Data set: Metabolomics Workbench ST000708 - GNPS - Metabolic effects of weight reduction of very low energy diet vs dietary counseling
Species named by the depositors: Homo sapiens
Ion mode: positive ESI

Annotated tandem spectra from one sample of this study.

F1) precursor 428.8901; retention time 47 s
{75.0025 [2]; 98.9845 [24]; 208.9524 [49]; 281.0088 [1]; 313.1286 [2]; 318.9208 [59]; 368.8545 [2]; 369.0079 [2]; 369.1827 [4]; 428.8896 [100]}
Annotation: Likely formula C9H15Cl6O4P ([M+H]+, ion C9H16Cl6O4P+). Likely class: Organic phosphoric acids and derivatives.
Structure candidates for C9H15Cl6O4P [M+H]+, most likely first: Tris(1,3-dichloro-2-propyl) phosphate, O=P(OC(CCl)CCl)(OC(CCl)CCl)OC(CCl)CCl (0.11); not listed (0.89)
Peaks: 208.9524: C3H8Cl2O4P+; 428.8896: C9H16Cl6O4P+ precursor

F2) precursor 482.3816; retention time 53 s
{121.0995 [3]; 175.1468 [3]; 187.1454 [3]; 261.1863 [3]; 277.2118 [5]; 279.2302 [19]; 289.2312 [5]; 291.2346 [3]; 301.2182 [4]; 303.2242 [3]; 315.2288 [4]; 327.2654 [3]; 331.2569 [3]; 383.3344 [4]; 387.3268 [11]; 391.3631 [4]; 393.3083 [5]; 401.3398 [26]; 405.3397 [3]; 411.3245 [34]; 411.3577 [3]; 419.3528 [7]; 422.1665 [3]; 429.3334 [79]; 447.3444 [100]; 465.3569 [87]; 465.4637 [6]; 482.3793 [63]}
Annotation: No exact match. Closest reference: cholestan-6-oxo-3,5-diol (LMST01010126), CC(C)CCCC(C)C1CCC2C3CC(=O)C4(O)CC(O)CCC4(C)C3CCC12C ([M+NH4]+ 436.3785), shifted by +46.0055 (+CH2O2). 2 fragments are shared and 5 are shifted. Formula C28H48O5, [M+NH4]+. Treat the relationship as a lead only.
Peaks: 401.3398: C27H45O2+; 411.3245: C28H43O2+; 419.3528: C27H47O3+; 429.3334: C28H45O3+; 447.3444: C28H47O4+; 465.3569: C28H49O5+; 482.3793: C28H52NO5+ precursor

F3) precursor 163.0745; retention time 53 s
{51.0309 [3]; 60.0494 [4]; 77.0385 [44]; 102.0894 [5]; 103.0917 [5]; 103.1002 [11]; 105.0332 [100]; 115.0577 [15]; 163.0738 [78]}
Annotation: Ion formula C10H11O2+; adduct and structure open.
Structure candidates, most likely first: Allyl benzoate, C=CCOC(=O)c1ccccc1 as [M+H]+ (0.32); Benzoylacetone, CC(=O)CC(=O)c1ccccc1 as [M+H]+ (0.07); cyclopropyl benzoate, O=C(OC1CC1)c1ccccc1 as [M+H]+ (0.04); 3-hydroxypropyl benzoate, O=C(OCCCO)c1ccccc1 as [M+H-H2O]+ (0.03); 2-hydroxypropyl benzoate, CC(O)COC(=O)c1ccccc1 as [M+H-H2O]+ (0.03); not listed (0.51)
Peaks: 77.0385: C6H5+; 105.0332: C7H5O+; 163.0738: C10H11O2+ precursor

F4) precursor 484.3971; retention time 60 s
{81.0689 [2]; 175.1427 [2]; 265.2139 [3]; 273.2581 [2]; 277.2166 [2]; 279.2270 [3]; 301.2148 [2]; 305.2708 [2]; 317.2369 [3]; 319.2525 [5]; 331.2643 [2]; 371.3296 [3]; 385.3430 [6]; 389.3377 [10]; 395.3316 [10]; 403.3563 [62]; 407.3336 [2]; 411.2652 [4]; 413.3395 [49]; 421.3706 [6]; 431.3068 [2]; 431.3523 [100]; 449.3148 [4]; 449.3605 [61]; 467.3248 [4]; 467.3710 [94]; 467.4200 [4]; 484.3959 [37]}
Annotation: Best ion formula, uncertain: C28H54NO5+.
Peaks: 395.3316: C28H43O+; 403.3563: C27H47O2+; 413.3395: C28H45O2+; 431.3523: C28H47O3+; 449.3605: C28H49O4+; 467.3710: C28H51O5+; 484.3959: C28H54NO5+ precursor

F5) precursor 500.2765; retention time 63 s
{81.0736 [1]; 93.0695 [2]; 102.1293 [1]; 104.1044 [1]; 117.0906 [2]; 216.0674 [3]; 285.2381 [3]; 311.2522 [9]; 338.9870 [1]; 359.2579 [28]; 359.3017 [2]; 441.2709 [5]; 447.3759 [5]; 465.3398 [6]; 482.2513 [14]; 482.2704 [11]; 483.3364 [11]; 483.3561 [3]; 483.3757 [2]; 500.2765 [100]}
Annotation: Fragments are those of a lysophosphatidylethanolamine. Mass fits LPE 20:5, C25H42NO7P, as [M+H]+.
Peaks: 93.0695: C7H9+; 117.0906: C6H13O2+; 359.2579: C23H35O3+; 500.2765: C25H43NO7P+ precursor

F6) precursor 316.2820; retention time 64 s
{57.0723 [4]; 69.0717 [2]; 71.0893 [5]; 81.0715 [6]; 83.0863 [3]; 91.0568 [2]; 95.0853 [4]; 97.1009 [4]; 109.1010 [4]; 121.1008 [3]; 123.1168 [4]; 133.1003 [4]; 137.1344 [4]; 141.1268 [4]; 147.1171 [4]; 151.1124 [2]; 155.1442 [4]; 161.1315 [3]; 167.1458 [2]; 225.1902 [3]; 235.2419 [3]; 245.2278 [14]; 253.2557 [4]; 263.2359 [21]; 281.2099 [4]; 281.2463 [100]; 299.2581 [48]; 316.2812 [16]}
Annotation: Likely formula C18H34O3 ([M+NH4]+, ion C18H38NO3+). Likely class: Fatty Acyls.
Structure candidates for C18H34O3 [M+NH4]+, most likely first: 10-Oxooctadecanoic acid, CCCCCCCCC(=O)CCCCCCCCC(=O)O (0.19); FA 18:1+1O, CCCCCCCCC1OC1CCCCCCCC(=O)O (0.13); 9-Oxooctadecanoic acid, CCCCCCCCCC(=O)CCCCCCCC(=O)O (0.10); 8-oxo-octadecanoic acid, CCCCCCCCCCC(=O)CCCCCCC(=O)O (0.03); 12-Oxooctadecanoic acid, CCCCCCC(=O)CCCCCCCCCCC(=O)O (0.03); not listed (0.52)
Peaks: 97.1009: C7H13+; 123.1168: C9H15+; 263.2359: C18H31O+; 281.2463: C18H33O2+; 299.2581: C18H35O3+; 316.2812: C18H38NO3+ precursor

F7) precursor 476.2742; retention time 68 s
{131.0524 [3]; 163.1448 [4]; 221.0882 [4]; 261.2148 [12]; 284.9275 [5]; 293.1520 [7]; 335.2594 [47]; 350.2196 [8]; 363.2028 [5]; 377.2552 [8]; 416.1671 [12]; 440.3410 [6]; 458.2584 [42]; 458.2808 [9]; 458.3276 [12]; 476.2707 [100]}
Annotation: LPE 18:3, C23H42NO7P, [M+H]+; lysophosphatidylethanolamine by its class-specific fragments.
Peaks: 293.1520: C13H26O5P+; 377.2552: C22H35NO4+•; 476.2707: C23H43NO7P+ precursor

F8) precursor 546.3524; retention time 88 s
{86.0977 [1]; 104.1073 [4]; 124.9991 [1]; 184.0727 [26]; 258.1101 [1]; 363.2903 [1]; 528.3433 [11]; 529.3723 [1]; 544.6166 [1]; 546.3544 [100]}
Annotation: Level 3: LPC 20:3 | C28H52NO7P | [M+H]+.
Peaks: 104.1073: C5H14NO+; 124.9991: C2H6O4P+; 184.0727: C5H15NO4P+; 528.3433: C28H51NO6P+; 546.3544: C28H53NO7P+ precursor

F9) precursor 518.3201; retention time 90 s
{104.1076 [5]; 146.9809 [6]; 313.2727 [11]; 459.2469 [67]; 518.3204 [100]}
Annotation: Ion formula C24H50NNaO7P+; adduct and structure open. Likely class: Glycerophospholipids.
Peaks: 104.1076: C5H14NO+; 146.9809: C2H5NaO4P+; 313.2727: C19H37O3+; 459.2469: C21H41NaO7P+; 518.3204: C24H50NNaO7P+ precursor

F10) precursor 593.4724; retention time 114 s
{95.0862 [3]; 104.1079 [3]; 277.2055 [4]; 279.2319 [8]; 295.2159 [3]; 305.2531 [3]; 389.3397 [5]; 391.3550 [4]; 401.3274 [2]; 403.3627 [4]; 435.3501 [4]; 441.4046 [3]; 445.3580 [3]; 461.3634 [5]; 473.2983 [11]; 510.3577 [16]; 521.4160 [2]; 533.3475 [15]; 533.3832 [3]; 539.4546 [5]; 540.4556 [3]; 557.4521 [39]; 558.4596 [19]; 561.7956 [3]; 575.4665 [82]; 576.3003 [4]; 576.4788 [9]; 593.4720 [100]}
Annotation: Ion formula C36H65O6+; adduct and structure open.
Peaks: 279.2319: C18H31O2+; 389.3397: C26H45O2+; 391.3550: C26H47O2+; 461.3634: C29H49O4+; 557.4521: C36H61O4+; 558.4596: C36H62O4+•; 575.4665: C36H63O5+; 593.4720: C36H65O6+ precursor

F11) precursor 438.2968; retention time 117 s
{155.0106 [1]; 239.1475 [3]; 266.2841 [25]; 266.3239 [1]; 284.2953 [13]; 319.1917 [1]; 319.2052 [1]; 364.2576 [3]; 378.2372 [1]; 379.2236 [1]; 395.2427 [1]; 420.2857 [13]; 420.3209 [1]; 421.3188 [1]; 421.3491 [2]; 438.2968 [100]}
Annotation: C21H44NO6P, [M+H]+: LPE O-16:1 or an isomer (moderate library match).
Peaks: 155.0106: C3H8O5P+; 266.2841: C18H36N+; 284.2953: C18H38NO+; 420.2857: C21H43NO5P+; 438.2968: C21H45NO6P+ precursor

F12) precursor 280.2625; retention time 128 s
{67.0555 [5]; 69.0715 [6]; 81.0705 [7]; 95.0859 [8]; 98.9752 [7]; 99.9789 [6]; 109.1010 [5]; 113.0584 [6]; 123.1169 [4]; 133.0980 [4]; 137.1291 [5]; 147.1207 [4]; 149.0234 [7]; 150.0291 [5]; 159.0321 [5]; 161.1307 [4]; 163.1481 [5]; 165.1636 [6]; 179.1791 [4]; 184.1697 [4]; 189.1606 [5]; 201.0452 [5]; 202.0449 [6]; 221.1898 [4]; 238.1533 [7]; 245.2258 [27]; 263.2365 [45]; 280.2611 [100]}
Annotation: Ion formula C18H34NO+; adduct and structure open.
Peaks: 81.0705: C6H9+; 95.0859: C7H11+; 109.1010: C8H13+; 123.1169: C9H15+; 163.1481: C12H19+; 165.1636: C12H21+; 179.1791: C13H23+; 184.1697: C11H22NO+; 221.1898: C15H25O+; 245.2258: C18H29+; 263.2365: C18H31O+; 280.2611: C18H34NO+ precursor

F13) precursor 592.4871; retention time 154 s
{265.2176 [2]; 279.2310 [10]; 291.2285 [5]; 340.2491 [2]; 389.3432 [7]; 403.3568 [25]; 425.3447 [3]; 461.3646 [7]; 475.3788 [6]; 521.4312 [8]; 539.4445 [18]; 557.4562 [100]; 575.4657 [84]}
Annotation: Likely formula C36H62O5 ([M+NH4]+, ion C36H66NO5+).
Peaks: 279.2310: C18H31O2+; 403.3568: C27H47O2+; 475.3788: C30H51O4+; 521.4312: C36H57O2+; 539.4445: C36H59O3+; 557.4562: C36H61O4+; 575.4657: C36H63O5+

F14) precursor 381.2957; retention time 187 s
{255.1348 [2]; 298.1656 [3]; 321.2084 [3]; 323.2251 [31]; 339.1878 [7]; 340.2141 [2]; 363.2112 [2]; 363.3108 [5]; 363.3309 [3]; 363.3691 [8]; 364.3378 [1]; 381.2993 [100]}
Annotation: No confident match or formula.

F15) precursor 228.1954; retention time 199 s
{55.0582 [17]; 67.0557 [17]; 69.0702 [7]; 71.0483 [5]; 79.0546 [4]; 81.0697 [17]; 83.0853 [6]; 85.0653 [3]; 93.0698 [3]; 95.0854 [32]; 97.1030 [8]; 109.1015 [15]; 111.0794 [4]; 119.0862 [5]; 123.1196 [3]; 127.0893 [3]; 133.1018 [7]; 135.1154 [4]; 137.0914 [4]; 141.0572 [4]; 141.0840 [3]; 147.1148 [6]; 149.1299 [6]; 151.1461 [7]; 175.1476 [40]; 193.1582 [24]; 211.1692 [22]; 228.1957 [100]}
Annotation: Ion formula C13H26NO2+; adduct and structure open. Likely class: Fatty Acyls.
Peaks: 69.0702: C5H9+; 71.0483: C4H7O+; 79.0546: C6H7+; 81.0697: C6H9+; 83.0853: C6H11+; 85.0653: C5H9O+; 93.0698: C7H9+; 95.0854: C7H11+; 109.1015: C8H13+; 111.0794: C7H11O+; 119.0862: C9H11+; 133.1018: C10H13+; 175.1476: C13H19+; 193.1582: C13H21O+; 211.1692: C13H23O2+; 228.1957: C13H26NO2+ precursor

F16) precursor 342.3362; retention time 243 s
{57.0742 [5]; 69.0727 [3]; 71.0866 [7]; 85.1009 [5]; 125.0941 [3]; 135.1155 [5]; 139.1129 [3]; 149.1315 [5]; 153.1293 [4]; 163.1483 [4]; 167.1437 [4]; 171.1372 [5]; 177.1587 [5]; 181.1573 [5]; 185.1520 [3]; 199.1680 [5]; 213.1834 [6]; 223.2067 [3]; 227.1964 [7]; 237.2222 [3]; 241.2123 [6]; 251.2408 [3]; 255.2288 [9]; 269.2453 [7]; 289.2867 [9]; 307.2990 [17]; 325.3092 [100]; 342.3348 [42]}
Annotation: Ion formula C21H44NO2+; adduct and structure open.
Structure candidates for C21H40O2 [M+NH4]+, most likely first: 10-[(1R,2S)-2-octylcyclopropyl]decanoic acid, CCCCCCCCC1CC1CCCCCCCCCC(=O)O (0.10); not listed (0.90)
Peaks: 85.1009: C6H13+; 149.1315: C11H17+; 167.1437: C11H19O+; 171.1372: C10H19O2+; 181.1573: C12H21O+; 199.1680: C12H23O2+; 213.1834: C13H25O2+; 269.2453: C17H33O2+; 289.2867: C21H37+; 307.2990: C21H39O+; 325.3092: C21H41O2+; 342.3348: C21H44NO2+ precursor

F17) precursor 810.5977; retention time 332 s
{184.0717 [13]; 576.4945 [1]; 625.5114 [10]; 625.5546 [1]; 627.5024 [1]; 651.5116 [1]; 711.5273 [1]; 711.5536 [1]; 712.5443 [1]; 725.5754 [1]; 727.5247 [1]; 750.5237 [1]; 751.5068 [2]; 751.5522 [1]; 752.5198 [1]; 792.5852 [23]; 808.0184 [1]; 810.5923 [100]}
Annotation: Lipid: PC 38:4 (C46H84NO8P, [M+H]+).
Peaks: 184.0717: C9H12O4+•; 625.5114: C34H74O7P+; 625.5546: C42H73O3+; 752.5198: C42H75NO8P+; 792.5852: C46H83NO7P+; 810.5923: C46H85NO8P+ precursor

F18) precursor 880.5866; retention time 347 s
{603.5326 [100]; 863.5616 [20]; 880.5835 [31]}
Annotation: Likely formula C45H83O13P ([M+NH4]+, ion C45H87NO13P+). Likely class: Glycerophospholipids.
Peaks: 603.5326: C39H71O4+; 863.5616: C45H84O13P+; 880.5835: C45H87NO13P+ precursor

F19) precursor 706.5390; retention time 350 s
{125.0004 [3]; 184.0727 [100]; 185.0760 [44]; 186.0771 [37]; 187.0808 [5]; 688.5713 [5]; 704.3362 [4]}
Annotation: PC 30:0, C38H76NO8P, [M+H]+; phosphatidylcholine by its class-specific fragments. Only the total of carbons and double bonds is known.
Peaks: 184.0727: C5H15NO4P+

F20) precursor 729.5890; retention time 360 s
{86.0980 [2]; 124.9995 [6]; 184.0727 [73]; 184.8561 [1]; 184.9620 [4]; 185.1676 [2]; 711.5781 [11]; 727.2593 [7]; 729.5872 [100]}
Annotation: sphingomyelin; SM 36:2;O2; C41H81N2O6P; [M+H]+.
Peaks: 124.9995: C2H6O4P+; 184.0727: C5H15NO4P+; 711.5781: C41H80N2O5P+; 729.5872: C41H82N2O6P+ precursor
